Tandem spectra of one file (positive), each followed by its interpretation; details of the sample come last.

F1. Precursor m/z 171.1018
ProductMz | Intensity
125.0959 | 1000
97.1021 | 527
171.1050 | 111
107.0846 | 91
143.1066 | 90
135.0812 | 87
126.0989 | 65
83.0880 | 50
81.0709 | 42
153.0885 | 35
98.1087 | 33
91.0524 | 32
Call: Ion formula C9H15O3+; adduct and structure open. Confidence 0.98. RT = 185 s.
Assigned peaks: m/z 143.1066 C8H15O2+ (CO lost) | m/z 135.0812 C9H11O+ (2 H2O lost) | m/z 125.0959 C8H13O+ (CH2O2 lost) | m/z 107.0846 C8H11+ (CH2O2 + H2O lost) | m/z 97.1021 C7H13+ (C2H2O3 lost) | m/z 81.0709 C6H9+ (C3H6O3 lost)

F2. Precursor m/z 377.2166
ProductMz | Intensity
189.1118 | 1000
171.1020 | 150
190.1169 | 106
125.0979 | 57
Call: Ion formula C18H33O8+; adduct and structure open. Likely class: Fatty Acyls. Confidence 1.00. RT = 187 s.
Assigned peaks: m/z 189.1118 C9H17O4+ | m/z 171.1020 C9H15O3+ | m/z 125.0979 C8H13O+

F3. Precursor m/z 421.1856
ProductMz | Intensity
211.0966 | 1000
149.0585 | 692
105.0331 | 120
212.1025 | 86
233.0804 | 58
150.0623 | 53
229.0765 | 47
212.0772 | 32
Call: Ion formula C22H29O8+; adduct and structure open. Likely class: Benzene and substituted derivatives. Confidence 1.00. RT = 199 s.
Assigned peaks: m/z 233.0804 C13H13O4+ | m/z 211.0966 C11H15O4+ | m/z 149.0585 C9H9O2+ | m/z 105.0331 C7H5O+

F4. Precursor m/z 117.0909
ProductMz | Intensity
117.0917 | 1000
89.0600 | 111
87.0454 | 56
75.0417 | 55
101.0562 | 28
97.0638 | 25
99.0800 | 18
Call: C6H13O2+; most likely C6H12O2 as [M+H]+. No structure assigned. Likely class: Fatty Acyls. Confidence 0.96. RT = 207 s.
Assigned peaks: m/z 117.0917 C6H13O2+ precursor | m/z 99.0800 C6H11O+ (H2O lost) | m/z 89.0600 C4H9O2+ (C2H4 lost) | m/z 87.0454 C4H7O2+ (C2H6 lost)
Chance of each structure for C6H12O2 [M+H]+: 0.37 hexanoate, CCCCCC(=O)O | 0.07 4-Methylvaleric acid, CC(C)CCC(=O)O | 0.04 2-Methylvaleric Acid, CCCC(C)C(=O)O | 0.03 2,2-dimethylbutyric acid, CCC(C)(C)C(=O)O | 0.03 2-ethylbutyric acid, CCC(CC)C(=O)O | 0.46 not listed

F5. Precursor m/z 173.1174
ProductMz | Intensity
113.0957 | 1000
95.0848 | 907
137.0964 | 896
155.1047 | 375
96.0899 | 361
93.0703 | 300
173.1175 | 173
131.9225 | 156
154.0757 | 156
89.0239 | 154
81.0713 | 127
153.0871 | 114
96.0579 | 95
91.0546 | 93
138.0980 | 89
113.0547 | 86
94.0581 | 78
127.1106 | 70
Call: C9H17O3+; most likely C9H16O3 as [M+H]+. No structure assigned. Confidence 0.88. RT = 214 s.
Assigned peaks: m/z 173.1175 C9H17O3+ precursor | m/z 137.0964 C9H13O+ (2 H2O lost) | m/z 127.1106 C8H15O+ (CH2O2 lost) | m/z 113.0957 C7H13O+ (C2H4O2 lost) | m/z 95.0848 C7H11+ (C2H6O3 lost) | m/z 93.0703 C7H9+ (C2H8O3 lost) | m/z 91.0546 C7H7+ (C2H10O3 lost) | m/z 89.0239 C3H5O3+ (C6H12 lost) | m/z 81.0713 C6H9+ (C3H8O3 lost)

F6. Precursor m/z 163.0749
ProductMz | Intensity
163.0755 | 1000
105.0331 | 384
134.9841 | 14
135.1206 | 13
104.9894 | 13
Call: C10H11O2+; most likely C10H10O2 as [M+H]+. No structure assigned. Confidence 0.95. RT = 238 s.
Assigned peaks: m/z 163.0755 C10H11O2+ precursor | m/z 105.0331 C7H5O+ (C3H6O lost)
Chance of each structure for C10H10O2 [M+H]+: 0.27 Allyl benzoate, C=CCOC(=O)c1ccccc1 | 0.11 1-(7-methoxycyclohepta-1,3,4,6-tetraen-1-yl)ethanone, COC1=CC=C=CC=C1C(C)=O | 0.11 Benzoylacetone, CC(=O)CC(=O)c1ccccc1 | 0.51 not listed

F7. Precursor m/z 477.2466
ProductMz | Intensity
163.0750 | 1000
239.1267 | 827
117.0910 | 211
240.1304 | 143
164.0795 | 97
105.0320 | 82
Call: Ion formula C26H37O8+; adduct and structure open. Likely class: Benzene and substituted derivatives. Confidence 0.99. RT = 248 s.
Assigned peaks: m/z 239.1267 C13H19O4+ | m/z 163.0750 C10H11O2+ | m/z 117.0910 C6H13O2+ | m/z 105.0320 C7H5O+

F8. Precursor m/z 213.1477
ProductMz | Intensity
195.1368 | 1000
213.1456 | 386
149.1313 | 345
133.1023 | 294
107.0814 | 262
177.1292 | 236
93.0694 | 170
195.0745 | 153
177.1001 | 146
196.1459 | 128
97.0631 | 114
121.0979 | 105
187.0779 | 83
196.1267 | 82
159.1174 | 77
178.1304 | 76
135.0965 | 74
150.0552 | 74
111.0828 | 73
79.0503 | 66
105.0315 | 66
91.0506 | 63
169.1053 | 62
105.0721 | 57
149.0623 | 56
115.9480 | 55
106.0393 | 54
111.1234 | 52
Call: Ion formula C12H21O3+; adduct and structure open. Confidence 0.99. RT = 249 s.
Assigned peaks: m/z 195.1368 C12H19O2+ (H2O lost) | m/z 177.1292 C12H17O+ (2 H2O lost) | m/z 159.1174 C12H15+ (3 H2O lost) | m/z 149.1313 C11H17+ (CH2O2 + H2O lost) | m/z 133.1023 C10H13+ (C2H8O3 lost) | m/z 97.0631 C6H9O+ | m/z 93.0694 C7H9+

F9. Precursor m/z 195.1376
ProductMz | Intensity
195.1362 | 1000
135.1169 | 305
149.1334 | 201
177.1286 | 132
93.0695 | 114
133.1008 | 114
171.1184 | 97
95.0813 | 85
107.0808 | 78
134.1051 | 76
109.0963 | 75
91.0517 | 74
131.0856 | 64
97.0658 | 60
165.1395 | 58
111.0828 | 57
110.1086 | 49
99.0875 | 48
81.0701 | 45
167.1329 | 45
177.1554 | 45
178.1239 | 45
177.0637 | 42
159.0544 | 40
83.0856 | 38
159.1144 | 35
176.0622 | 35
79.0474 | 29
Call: Ion formula C12H19O2+; adduct and structure open. Confidence 1.00. RT = 251 s.
Assigned peaks: m/z 195.1362 C12H19O2+ precursor | m/z 177.1286 C12H17O+ (H2O lost) | m/z 149.1334 C11H17+ (CH2O2 lost) | m/z 135.1169 C10H15+ (C2H4O2 lost) | m/z 133.1008 C10H13+ (C2H6O2 lost) | m/z 131.0856 C10H11+ (C2H8O2 lost) | m/z 97.0658 C6H9O+ (C6H10O lost) | m/z 93.0695 C7H9+ | m/z 83.0856 C6H11+ | m/z 81.0701 C6H9+

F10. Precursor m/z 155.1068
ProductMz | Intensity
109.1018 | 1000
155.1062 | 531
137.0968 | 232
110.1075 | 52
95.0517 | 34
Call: C9H15O2+; most likely C9H14O2 as [M+H]+. No structure assigned. Confidence 0.96. RT = 259 s.
Assigned peaks: m/z 155.1062 C9H15O2+ precursor | m/z 137.0968 C9H13O+ (H2O lost) | m/z 109.1018 C8H13+ (CH2O2 lost)
Chance of each structure for C9H14O2 [M+H]+: 0.43 2-nonen-4-olide, CCCCCC1C=CC(=O)O1 | 0.05 2-butan-2-yl-2,3-dihydropyran-6-one, CCC(C)C1CC=CC(=O)O1 | 0.03 2-butyl-3-methyl-2H-furan-5-one, CCCCC1OC(=O)C=C1C | 0.49 not listed

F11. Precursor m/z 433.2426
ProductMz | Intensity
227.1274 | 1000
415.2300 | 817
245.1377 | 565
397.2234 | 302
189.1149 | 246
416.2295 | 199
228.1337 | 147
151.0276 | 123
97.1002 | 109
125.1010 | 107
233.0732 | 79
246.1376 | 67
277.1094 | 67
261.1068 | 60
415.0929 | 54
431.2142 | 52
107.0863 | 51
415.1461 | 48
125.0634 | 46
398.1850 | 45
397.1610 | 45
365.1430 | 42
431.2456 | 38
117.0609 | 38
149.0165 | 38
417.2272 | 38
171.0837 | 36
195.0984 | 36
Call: Tentative composition C21H37O9+. RT = 259 s.
Assigned peaks: m/z 415.2300 C21H35O8+ (H2O lost) | m/z 397.2234 C21H33O7+ (2 H2O lost) | m/z 245.1377 C12H21O5+ | m/z 227.1274 C12H19O4+ | m/z 107.0863 C8H11+ | m/z 97.1002 C7H13+

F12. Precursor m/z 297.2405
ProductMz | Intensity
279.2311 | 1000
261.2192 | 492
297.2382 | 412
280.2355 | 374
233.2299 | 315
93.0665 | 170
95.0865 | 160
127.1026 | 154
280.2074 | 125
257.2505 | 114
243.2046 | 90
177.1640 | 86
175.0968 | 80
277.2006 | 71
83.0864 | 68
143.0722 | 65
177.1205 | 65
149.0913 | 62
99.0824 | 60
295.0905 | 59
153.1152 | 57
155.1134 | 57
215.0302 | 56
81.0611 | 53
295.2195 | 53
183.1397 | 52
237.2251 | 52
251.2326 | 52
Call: Ion formula C18H33O3+; adduct and structure open. Confidence 0.92. RT = 294 s.
Assigned peaks: m/z 279.2311 C18H31O2+ (H2O lost) | m/z 261.2192 C18H29O+ (2 H2O lost) | m/z 183.1397 C11H19O2+ | m/z 177.1640 C13H21+ | m/z 143.0722 C7H11O3+ | m/z 95.0865 C7H11+ | m/z 83.0864 C6H11+
Chance of each structure for C18H32O3 [M+H]+: 0.08 Rhizobialide, CCCCCCC(=O)CCCCCCCC1CCC(=O)O1 | 0.03 8-hydroxy-14-pentyl-1-oxacyclotetradec-5-en-2-one, CCCCCC1CCCCCC(O)CC=CCCC(=O)O1 | 0.89 not listed

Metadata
Organism: Homo sapiens
MS platform: maXis
Preparation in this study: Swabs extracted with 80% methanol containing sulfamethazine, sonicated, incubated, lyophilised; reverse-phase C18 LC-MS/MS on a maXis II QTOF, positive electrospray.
Extract: 80% methanol
Clinical group: deceased
Method: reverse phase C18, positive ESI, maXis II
Treatment: decomposition of donor body outdoors
Material: skin swab
Data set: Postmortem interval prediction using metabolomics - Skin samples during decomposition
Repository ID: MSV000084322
